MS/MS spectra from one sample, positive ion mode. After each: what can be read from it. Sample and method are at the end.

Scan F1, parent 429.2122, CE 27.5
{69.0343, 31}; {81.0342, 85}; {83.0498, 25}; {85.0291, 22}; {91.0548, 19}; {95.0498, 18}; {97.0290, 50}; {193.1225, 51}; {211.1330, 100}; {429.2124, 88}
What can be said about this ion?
Ion formula C21H33O9+; adduct and structure open. Confidence 0.99.
Fragment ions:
- m/z 69.0343 C4H5O+
- m/z 81.0342 C5H5O+
- m/z 83.0498 C5H7O+
- m/z 85.0291 C4H5O2+
- m/z 91.0548 C7H7+
- m/z 95.0498 C6H7O+
- m/z 97.0290 C5H5O2+
- m/z 193.1225 C12H17O2+
- m/z 211.1330 C12H19O3+
- m/z 429.2124 C21H33O9+ (precursor)

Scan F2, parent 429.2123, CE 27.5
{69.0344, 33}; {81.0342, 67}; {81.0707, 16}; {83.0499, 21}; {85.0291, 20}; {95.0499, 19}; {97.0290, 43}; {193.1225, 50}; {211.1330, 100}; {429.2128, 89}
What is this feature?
Ion formula C21H33O9+; adduct and structure open. Confidence 0.99.
Fragment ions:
- m/z 69.0344 C4H5O+
- m/z 81.0342 C5H5O+
- m/z 81.0707 C6H9+
- m/z 83.0499 C5H7O+
- m/z 85.0291 C4H5O2+
- m/z 95.0499 C6H7O+
- m/z 97.0290 C5H5O2+
- m/z 193.1225 C12H17O2+
- m/z 211.1330 C12H19O3+
- m/z 429.2128 C21H33O9+ (precursor)

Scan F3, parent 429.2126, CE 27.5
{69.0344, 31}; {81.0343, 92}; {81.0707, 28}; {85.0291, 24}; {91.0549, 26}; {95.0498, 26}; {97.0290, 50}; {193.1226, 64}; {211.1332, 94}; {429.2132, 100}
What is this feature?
Ion formula C21H33O9+; adduct and structure open. Confidence 0.99.
Fragment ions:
- m/z 69.0344 C4H5O+
- m/z 81.0343 C5H5O+
- m/z 81.0707 C6H9+
- m/z 85.0291 C4H5O2+
- m/z 91.0549 C7H7+
- m/z 95.0498 C6H7O+
- m/z 97.0290 C5H5O2+
- m/z 193.1226 C12H17O2+
- m/z 211.1332 C12H19O3+
- m/z 429.2132 C21H33O9+ (precursor)

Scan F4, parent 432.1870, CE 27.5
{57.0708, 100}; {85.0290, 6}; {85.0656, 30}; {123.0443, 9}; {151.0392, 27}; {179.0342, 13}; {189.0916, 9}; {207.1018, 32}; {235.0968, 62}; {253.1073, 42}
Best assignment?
Likely formula C19H26O10 ([M+NH4]+, ion C19H30NO10+). Likely class: Organooxygen compounds. Confidence 0.96.
Fragment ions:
- m/z 57.0708 C4H9+
- m/z 85.0290 C4H5O2+
- m/z 85.0656 C5H9O+
- m/z 123.0443 C7H7O2+
- m/z 151.0392 C8H7O3+
- m/z 179.0342 C9H7O4+
- m/z 189.0916 C12H13O2+
- m/z 207.1018 C12H15O3+
- m/z 235.0968 C13H15O4+
- m/z 253.1073 C13H17O5+

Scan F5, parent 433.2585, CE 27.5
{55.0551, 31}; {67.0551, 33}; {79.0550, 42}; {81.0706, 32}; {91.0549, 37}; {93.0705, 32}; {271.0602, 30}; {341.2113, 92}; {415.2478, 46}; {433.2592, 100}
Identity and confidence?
Ion formula C25H37O6+; adduct and structure open. Confidence 1.00.
Fragment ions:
- m/z 55.0551 C4H7+
- m/z 67.0551 C5H7+
- m/z 79.0550 C6H7+
- m/z 81.0706 C6H9+
- m/z 91.0549 C7H7+
- m/z 93.0705 C7H9+
- m/z 341.2113 C22H29O3+ loss of C3H8O3
- m/z 415.2478 C25H35O5+ loss of H2O
- m/z 433.2592 C25H37O6+ (precursor)

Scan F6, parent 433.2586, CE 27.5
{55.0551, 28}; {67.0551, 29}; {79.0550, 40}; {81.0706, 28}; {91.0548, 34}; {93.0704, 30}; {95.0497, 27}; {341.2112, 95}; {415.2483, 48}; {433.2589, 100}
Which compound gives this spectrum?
Ion formula C25H37O6+; adduct and structure open. Confidence 1.00.
Fragment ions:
- m/z 55.0551 C4H7+
- m/z 67.0551 C5H7+
- m/z 79.0550 C6H7+
- m/z 81.0706 C6H9+
- m/z 91.0548 C7H7+
- m/z 93.0704 C7H9+
- m/z 95.0497 C6H7O+
- m/z 341.2112 C22H29O3+ loss of C3H8O3
- m/z 415.2483 C25H35O5+ loss of H2O
- m/z 433.2589 C25H37O6+ (precursor)

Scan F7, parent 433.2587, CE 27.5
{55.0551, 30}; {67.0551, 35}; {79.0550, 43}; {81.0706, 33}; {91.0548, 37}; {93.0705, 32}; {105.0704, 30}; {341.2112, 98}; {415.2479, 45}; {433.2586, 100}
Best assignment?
Ion formula C25H37O6+; adduct and structure open. Confidence 1.00.
Fragment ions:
- m/z 55.0551 C4H7+
- m/z 67.0551 C5H7+
- m/z 79.0550 C6H7+
- m/z 81.0706 C6H9+
- m/z 91.0548 C7H7+
- m/z 93.0705 C7H9+
- m/z 105.0704 C8H9+
- m/z 341.2112 C22H29O3+ loss of C3H8O3
- m/z 415.2479 C25H35O5+ loss of H2O
- m/z 433.2586 C25H37O6+ (precursor)

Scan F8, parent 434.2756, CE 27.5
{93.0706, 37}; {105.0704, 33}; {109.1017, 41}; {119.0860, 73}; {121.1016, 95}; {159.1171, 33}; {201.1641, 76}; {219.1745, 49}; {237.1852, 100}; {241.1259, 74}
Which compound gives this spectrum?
Ion formula probably C21H40NO8+. Confidence 0.59.
Fragment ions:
- m/z 93.0706 C7H9+
- m/z 105.0704 C8H9+
- m/z 109.1017 C8H13+
- m/z 119.0860 C9H11+
- m/z 121.1016 C9H13+
- m/z 159.1171 C12H15+
- m/z 201.1641 C15H21+
- m/z 219.1745 C15H23O+
- m/z 237.1852 C15H25O2+

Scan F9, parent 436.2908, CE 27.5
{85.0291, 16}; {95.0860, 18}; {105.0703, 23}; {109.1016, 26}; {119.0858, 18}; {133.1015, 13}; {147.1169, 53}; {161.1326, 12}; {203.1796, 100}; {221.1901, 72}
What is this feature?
Likely formula C21H38O8 ([M+NH4]+, ion C21H42NO8+). Confidence 0.92.
Fragment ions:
- m/z 85.0291 C4H5O2+
- m/z 95.0860 C7H11+
- m/z 105.0703 C8H9+
- m/z 109.1016 C8H13+
- m/z 119.0858 C9H11+
- m/z 133.1015 C10H13+
- m/z 147.1169 C11H15+
- m/z 161.1326 C12H17+
- m/z 203.1796 C15H23+
- m/z 221.1901 C15H25O+

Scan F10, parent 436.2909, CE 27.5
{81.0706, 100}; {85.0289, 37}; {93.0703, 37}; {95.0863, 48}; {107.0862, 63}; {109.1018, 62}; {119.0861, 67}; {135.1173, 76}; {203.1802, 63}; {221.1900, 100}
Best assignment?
Likely formula C21H38O8 ([M+NH4]+, ion C21H42NO8+). Confidence 0.97.
Fragment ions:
- m/z 81.0706 C6H9+
- m/z 85.0289 C4H5O2+
- m/z 93.0703 C7H9+
- m/z 95.0863 C7H11+
- m/z 107.0862 C8H11+
- m/z 109.1018 C8H13+
- m/z 119.0861 C9H11+
- m/z 135.1173 C10H15+
- m/z 203.1802 C15H23+
- m/z 221.1900 C15H25O+

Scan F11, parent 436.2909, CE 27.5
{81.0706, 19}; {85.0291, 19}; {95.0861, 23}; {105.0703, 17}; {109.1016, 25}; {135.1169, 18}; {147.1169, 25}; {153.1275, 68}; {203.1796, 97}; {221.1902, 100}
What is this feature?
Likely formula C21H38O8 ([M+NH4]+, ion C21H42NO8+). Confidence 0.96.
Fragment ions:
- m/z 81.0706 C6H9+
- m/z 85.0291 C4H5O2+
- m/z 95.0861 C7H11+
- m/z 105.0703 C8H9+
- m/z 109.1016 C8H13+
- m/z 135.1169 C10H15+
- m/z 147.1169 C11H15+
- m/z 153.1275 C10H17O+
- m/z 203.1796 C15H23+
- m/z 221.1902 C15H25O+

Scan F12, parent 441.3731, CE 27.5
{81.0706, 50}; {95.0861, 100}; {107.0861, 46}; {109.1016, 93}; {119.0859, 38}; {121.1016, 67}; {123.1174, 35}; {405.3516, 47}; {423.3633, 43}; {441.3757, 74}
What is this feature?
Ion formula C30H49O2+; adduct and structure open. Confidence 1.00.
Candidates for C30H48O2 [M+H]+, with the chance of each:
- allobetulone, CC1(C)CCC23CCC4(C)C(CCC5C6(C)CCC(=O)C(C)(C)C6CCC54C)C2C1OC3, p=8%
- Betulinaldehyde, C=C(C)C1CCC2(C=O)CCC3(C)C(CCC4C5(C)CCC(O)C(C)(C)C5CCC43C)C12, p=4%
- CC1(C)CCC23CCC4(C)C(CCC5C6(C)C(=O)CCC(C)(C)C6CCC54C)C2C1OC3, p=4%
- C=C(C=O)C1CCC2(C)CCC3(C)C(CCC4C5(C)CCC(O)C(C)(C)C5CCC43C)C12, p=3%
- none of these, p=81%
Fragment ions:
- m/z 81.0706 C6H9+
- m/z 95.0861 C7H11+
- m/z 107.0861 C8H11+
- m/z 109.1016 C8H13+
- m/z 119.0859 C9H11+
- m/z 121.1016 C9H13+
- m/z 123.1174 C9H15+
- m/z 405.3516 C30H45+ loss of 2 H2O
- m/z 423.3633 C30H47O+ loss of H2O
- m/z 441.3757 C30H49O2+ (precursor)

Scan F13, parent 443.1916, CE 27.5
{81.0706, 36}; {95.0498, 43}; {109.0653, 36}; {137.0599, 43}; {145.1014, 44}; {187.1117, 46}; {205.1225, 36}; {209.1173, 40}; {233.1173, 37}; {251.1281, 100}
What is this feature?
Ion formula C21H31O10+; adduct and structure open. Confidence 0.98.
Fragment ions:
- m/z 81.0706 C6H9+
- m/z 95.0498 C6H7O+
- m/z 109.0653 C7H9O+
- m/z 137.0599 C8H9O2+
- m/z 145.1014 C11H13+
- m/z 187.1117 C13H15O+
- m/z 205.1225 C13H17O2+
- m/z 209.1173 C12H17O3+
- m/z 233.1173 C14H17O3+
- m/z 251.1281 C14H19O4+

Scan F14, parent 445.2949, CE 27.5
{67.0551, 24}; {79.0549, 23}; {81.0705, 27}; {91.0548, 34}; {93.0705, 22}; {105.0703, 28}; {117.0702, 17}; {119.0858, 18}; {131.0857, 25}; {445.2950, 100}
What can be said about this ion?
Ion formula C27H41O5+; adduct and structure open. Confidence 0.99.
Fragment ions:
- m/z 67.0551 C5H7+
- m/z 79.0549 C6H7+
- m/z 81.0705 C6H9+
- m/z 91.0548 C7H7+
- m/z 93.0705 C7H9+
- m/z 105.0703 C8H9+
- m/z 117.0702 C9H9+
- m/z 119.0858 C9H11+
- m/z 131.0857 C10H11+
- m/z 445.2950 C27H41O5+ (precursor)

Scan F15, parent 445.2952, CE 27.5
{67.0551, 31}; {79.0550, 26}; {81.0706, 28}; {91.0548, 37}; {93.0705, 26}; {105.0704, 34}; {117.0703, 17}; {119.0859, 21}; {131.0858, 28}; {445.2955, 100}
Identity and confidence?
Ion formula C27H41O5+; adduct and structure open. Confidence 0.99.
Fragment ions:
- m/z 67.0551 C5H7+
- m/z 79.0550 C6H7+
- m/z 81.0706 C6H9+
- m/z 91.0548 C7H7+
- m/z 93.0705 C7H9+
- m/z 105.0704 C8H9+
- m/z 117.0703 C9H9+
- m/z 119.0859 C9H11+
- m/z 131.0858 C10H11+
- m/z 445.2955 C27H41O5+ (precursor)

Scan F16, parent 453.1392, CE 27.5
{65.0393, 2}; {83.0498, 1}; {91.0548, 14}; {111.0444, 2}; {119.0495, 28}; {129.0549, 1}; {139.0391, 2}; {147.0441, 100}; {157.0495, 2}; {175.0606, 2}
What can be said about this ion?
Ion formula C21H25O11+; adduct and structure open. Confidence 0.98.
Fragment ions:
- m/z 91.0548 C7H7+
- m/z 119.0495 C8H7O+
- m/z 147.0441 C9H7O2+

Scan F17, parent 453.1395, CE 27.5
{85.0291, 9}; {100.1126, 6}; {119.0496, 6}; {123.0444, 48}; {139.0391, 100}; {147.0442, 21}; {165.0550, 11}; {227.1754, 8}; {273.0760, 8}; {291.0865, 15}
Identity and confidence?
Likely formula C21H24O11 ([M+H]+, ion C21H25O11+). Confidence 0.97.
Candidates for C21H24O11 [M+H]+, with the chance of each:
- Catechin 7-O-glucopyranoside, OCC1OC(Oc2cc(O)c3c(c2)OC(c2ccc(O)c(O)c2)C(O)C3)C(O)C(O)C1O, p=50%
- Catechin-5-O-glucoside, OCC1OC(Oc2cc(O)cc3c2CC(O)C(c2ccc(O)c(O)c2)O3)C(O)C(O)C1O, p=17%
- Catechin 4'-O-glucopyranoside, OCC1OC(Oc2ccc(C3Oc4cc(O)cc(O)c4CC3O)cc2O)C(O)C(O)C1O, p=7%
- Catechin 3'-glucoside, OCC1OC(Oc2cc(C3Oc4cc(O)cc(O)c4CC3O)ccc2O)C(O)C(O)C1O, p=5%
- none of these, p=21%
Fragment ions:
- m/z 85.0291 C4H5O2+
- m/z 119.0496 C8H7O+
- m/z 123.0444 C7H7O2+
- m/z 139.0391 C7H7O3+
- m/z 147.0442 C9H7O2+
- m/z 165.0550 C9H9O3+
- m/z 273.0760 C15H13O5+
- m/z 291.0865 C15H15O6+

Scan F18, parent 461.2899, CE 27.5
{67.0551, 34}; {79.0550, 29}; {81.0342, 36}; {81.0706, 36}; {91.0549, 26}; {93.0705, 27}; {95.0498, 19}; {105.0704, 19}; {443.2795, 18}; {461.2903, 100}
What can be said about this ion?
Ion formula C27H41O6+; adduct and structure open. Confidence 0.97.
Fragment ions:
- m/z 67.0551 C5H7+
- m/z 79.0550 C6H7+
- m/z 81.0342 C5H5O+
- m/z 81.0706 C6H9+
- m/z 91.0549 C7H7+
- m/z 93.0705 C7H9+
- m/z 95.0498 C6H7O+
- m/z 105.0704 C8H9+
- m/z 443.2795 C27H39O5+ loss of H2O
- m/z 461.2903 C27H41O6+ (precursor)

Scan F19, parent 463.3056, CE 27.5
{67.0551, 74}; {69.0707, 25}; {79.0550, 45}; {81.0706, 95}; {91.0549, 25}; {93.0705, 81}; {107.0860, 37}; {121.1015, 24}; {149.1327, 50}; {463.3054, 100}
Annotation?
Ion formula C27H43O6+; adduct and structure open. Confidence 0.95.
Fragment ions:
- m/z 67.0551 C5H7+
- m/z 69.0707 C5H9+
- m/z 79.0550 C6H7+
- m/z 81.0706 C6H9+
- m/z 91.0549 C7H7+
- m/z 93.0705 C7H9+
- m/z 107.0860 C8H11+
- m/z 121.1015 C9H13+
- m/z 149.1327 C11H17+
- m/z 463.3054 C27H43O6+ (precursor)

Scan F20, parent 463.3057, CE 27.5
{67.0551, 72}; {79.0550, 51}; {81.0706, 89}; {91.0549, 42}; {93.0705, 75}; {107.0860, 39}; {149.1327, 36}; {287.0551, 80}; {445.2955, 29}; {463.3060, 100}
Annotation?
Ion formula C27H43O6+; adduct and structure open. Confidence 0.95.
Fragment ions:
- m/z 67.0551 C5H7+
- m/z 79.0550 C6H7+
- m/z 81.0706 C6H9+
- m/z 91.0549 C7H7+
- m/z 93.0705 C7H9+
- m/z 107.0860 C8H11+
- m/z 149.1327 C11H17+
- m/z 445.2955 C27H41O5+ loss of H2O
- m/z 463.3060 C27H43O6+ (precursor)

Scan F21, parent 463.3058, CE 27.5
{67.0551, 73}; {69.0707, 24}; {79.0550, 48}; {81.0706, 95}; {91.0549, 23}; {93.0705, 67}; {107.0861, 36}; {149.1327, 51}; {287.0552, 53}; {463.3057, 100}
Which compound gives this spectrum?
Ion formula C27H43O6+; adduct and structure open. Confidence 0.95.
Fragment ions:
- m/z 67.0551 C5H7+
- m/z 69.0707 C5H9+
- m/z 79.0550 C6H7+
- m/z 81.0706 C6H9+
- m/z 91.0549 C7H7+
- m/z 93.0705 C7H9+
- m/z 107.0861 C8H11+
- m/z 149.1327 C11H17+
- m/z 463.3057 C27H43O6+ (precursor)

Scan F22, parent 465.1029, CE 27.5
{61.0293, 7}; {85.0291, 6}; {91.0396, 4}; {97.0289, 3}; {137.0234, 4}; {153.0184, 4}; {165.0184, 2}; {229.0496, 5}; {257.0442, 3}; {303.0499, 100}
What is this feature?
Putatively Hyperoside (C21H20O12, [M+H]+): O=c1c(OC2OC(CO)C(O)C(O)C2O)c(-c2ccc(O)c(O)c2)oc2cc(O)cc(O)c12 No standard was run, so an isomer is possible.
Fragment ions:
- m/z 61.0293 C2H5O2+
- m/z 85.0291 C4H5O2+
- m/z 91.0396 C3H7O3+
- m/z 97.0289 C5H5O2+
- m/z 137.0234 C7H5O3+
- m/z 153.0184 C7H5O4+
- m/z 165.0184 C8H5O4+
- m/z 229.0496 C13H9O4+
- m/z 257.0442 C14H9O5+
- m/z 303.0499 C15H11O7+

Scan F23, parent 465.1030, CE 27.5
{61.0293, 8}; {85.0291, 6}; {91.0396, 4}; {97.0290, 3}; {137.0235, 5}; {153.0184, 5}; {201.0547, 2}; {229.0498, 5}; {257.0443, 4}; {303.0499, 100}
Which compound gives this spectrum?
Level 2: Hyperoside | C21H20O12 | [M+H]+ | c1(OC2OC(CO)C(O)C(O)C2O)c(-c2ccc(O)c(O)c2)oc2cc(O)cc(O)c2c1=O The isomer Isoquercitroside (O=c1c(OC2OC(C(O)CO)C(O)C2O)c(-c2ccc(O)c(O)c2)oc2cc(O)cc(O)c12) fits about as well.
Fragment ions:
- m/z 61.0293 C2H5O2+
- m/z 85.0291 C4H5O2+
- m/z 91.0396 C3H7O3+
- m/z 97.0290 C5H5O2+
- m/z 137.0235 C7H5O3+
- m/z 153.0184 C7H5O4+
- m/z 201.0547 C12H9O3+
- m/z 229.0498 C13H9O4+
- m/z 257.0443 C14H9O5+
- m/z 303.0499 C15H11O7+

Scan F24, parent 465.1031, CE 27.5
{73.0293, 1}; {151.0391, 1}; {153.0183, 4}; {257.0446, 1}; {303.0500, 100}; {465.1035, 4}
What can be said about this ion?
Ion formula C21H21O12+; adduct and structure open. Confidence 1.00.
Fragment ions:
- m/z 153.0183 C7H5O4+
- m/z 303.0500 C15H11O7+
- m/z 465.1035 C21H21O12+ (precursor)

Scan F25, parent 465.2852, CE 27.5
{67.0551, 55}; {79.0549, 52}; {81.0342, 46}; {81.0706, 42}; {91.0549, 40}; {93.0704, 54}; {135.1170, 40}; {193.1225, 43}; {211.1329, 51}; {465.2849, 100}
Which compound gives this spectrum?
Ion formula C26H41O7+; adduct and structure open. Confidence 0.96.
Fragment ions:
- m/z 67.0551 C5H7+
- m/z 79.0549 C6H7+
- m/z 81.0342 C5H5O+
- m/z 81.0706 C6H9+
- m/z 91.0549 C7H7+
- m/z 93.0704 C7H9+
- m/z 135.1170 C10H15+
- m/z 193.1225 C12H17O2+
- m/z 211.1329 C12H19O3+
- m/z 465.2849 C26H41O7+ (precursor)

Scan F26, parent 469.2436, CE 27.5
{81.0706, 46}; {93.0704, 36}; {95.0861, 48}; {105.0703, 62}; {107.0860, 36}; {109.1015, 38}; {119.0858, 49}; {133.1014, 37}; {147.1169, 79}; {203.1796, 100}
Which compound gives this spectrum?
Ion formula C24H37O9+; adduct and structure open. Confidence 0.98.
Fragment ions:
- m/z 81.0706 C6H9+
- m/z 93.0704 C7H9+
- m/z 95.0861 C7H11+
- m/z 105.0703 C8H9+
- m/z 107.0860 C8H11+
- m/z 109.1015 C8H13+
- m/z 119.0858 C9H11+
- m/z 133.1014 C10H13+
- m/z 147.1169 C11H15+
- m/z 203.1796 C15H23+

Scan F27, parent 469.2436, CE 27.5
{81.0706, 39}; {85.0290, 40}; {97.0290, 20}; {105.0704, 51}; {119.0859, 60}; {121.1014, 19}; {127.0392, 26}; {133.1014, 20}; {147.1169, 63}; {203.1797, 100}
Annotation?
Ion formula C24H37O9+; adduct and structure open. Confidence 0.98.
Fragment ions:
- m/z 81.0706 C6H9+
- m/z 85.0290 C4H5O2+
- m/z 97.0290 C5H5O2+
- m/z 105.0704 C8H9+
- m/z 119.0859 C9H11+
- m/z 121.1014 C9H13+
- m/z 127.0392 C6H7O3+
- m/z 133.1014 C10H13+
- m/z 147.1169 C11H15+
- m/z 203.1797 C15H23+

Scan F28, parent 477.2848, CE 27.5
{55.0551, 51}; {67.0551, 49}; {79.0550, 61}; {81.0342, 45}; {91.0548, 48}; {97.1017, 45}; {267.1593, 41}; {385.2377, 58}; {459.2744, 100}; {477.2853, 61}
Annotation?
Ion formula C27H41O7+; adduct and structure open. Confidence 0.95.
Fragment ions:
- m/z 55.0551 C4H7+
- m/z 67.0551 C5H7+
- m/z 79.0550 C6H7+
- m/z 81.0342 C5H5O+
- m/z 91.0548 C7H7+
- m/z 97.1017 C7H13+
- m/z 267.1593 C15H23O4+
- m/z 385.2377 C24H33O4+ loss of C3H8O3
- m/z 459.2744 C27H39O6+ loss of H2O
- m/z 477.2853 C27H41O7+ (precursor)

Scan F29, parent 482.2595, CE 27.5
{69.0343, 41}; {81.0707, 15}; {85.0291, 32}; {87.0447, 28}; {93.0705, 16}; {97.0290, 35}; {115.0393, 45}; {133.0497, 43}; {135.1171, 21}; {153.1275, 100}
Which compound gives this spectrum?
Likely formula C21H36O11 ([M+NH4]+, ion C21H40NO11+). Confidence 0.95.
Candidates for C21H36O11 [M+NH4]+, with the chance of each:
- C=CC1(C)CCC(C(C)(C)OC2OC(COC3OCC(O)(CO)C3O)C(O)C(O)C2O)O1, p=13%
- CC1(C)C2CCC(O)(COC3OC(COC4OCC(O)(CO)C4O)C(O)C(O)C3O)C1C2, p=4%
- CC1(C)OC2(C)CCC1CC2OC1OC(COC2OCC(O)(CO)C2O)C(O)C(O)C1O, p=4%
- Linalool oxide D 3-[apiosyl-(1->6)-glucoside], C=CC1(C)CCC(OC2OC(COC3OCC(O)(CO)C3O)C(O)C(O)C2O)C(C)(C)O1, p=4%
- none of these, p=75%
Fragment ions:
- m/z 69.0343 C4H5O+
- m/z 81.0707 C6H9+
- m/z 85.0291 C4H5O2+
- m/z 87.0447 C4H7O2+
- m/z 93.0705 C7H9+
- m/z 97.0290 C5H5O2+
- m/z 115.0393 C5H7O3+
- m/z 133.0497 C5H9O4+
- m/z 135.1171 C10H15+
- m/z 153.1275 C10H17O+

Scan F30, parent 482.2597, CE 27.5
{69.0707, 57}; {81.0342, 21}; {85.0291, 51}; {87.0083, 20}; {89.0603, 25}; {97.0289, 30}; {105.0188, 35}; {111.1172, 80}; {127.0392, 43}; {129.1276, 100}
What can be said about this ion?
Likely formula C21H36O11 ([M+NH4]+, ion C21H40NO11+). Likely class: Fatty Acyls. Confidence 0.98.
Fragment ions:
- m/z 69.0707 C5H9+
- m/z 81.0342 C5H5O+
- m/z 85.0291 C4H5O2+
- m/z 87.0083 C3H3O3+
- m/z 89.0603 C4H9O2+
- m/z 97.0289 C5H5O2+
- m/z 105.0188 C3H5O4+
- m/z 111.1172 C8H15+
- m/z 127.0392 C6H7O3+
- m/z 129.1276 C8H17O+

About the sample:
Species named by the depositors: Biancaea decapetala
Mass spectrometer: Q Exactive
Project: Reference metabolome of Biancaea decapetala, several tissues, redundant spectra removed
